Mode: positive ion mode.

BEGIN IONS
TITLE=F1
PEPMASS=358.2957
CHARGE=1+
63.0199 4
67.0544 3
74.0967 20
81.0703 7 C6H9+
83.0860 4 C6H11+
95.0857 9 C7H11+
99.0441 35 C5H7O2+
119.0859 6 C9H11+
133.0651 9 C9H9O+
134.0687 7
137.1326 5 C10H17+
161.1331 12 C12H17+
179.1427 10 C12H19O+
193.1589 11 C13H21O+
197.1531 7 C12H21O2+
217.1955 4
235.2062 9
253.2169 19 C16H29O2+
277.2169 24 C18H29O2+ (loss of C2H11NO2)
295.2270 100 C18H31O3+ (loss of C2H9NO)
END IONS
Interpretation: Ion formula probably C20H40NO4+. Estimated probability 0.68. RT = 10.5 min

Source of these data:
Mass spectrometer: Q Exactive
Sample metadata: method: reverse phase C18, positive ESI, Q Exactive; material: Beef; extract: methanol-water 4:1
Data set: Burger ingredients common human diet
MassIVE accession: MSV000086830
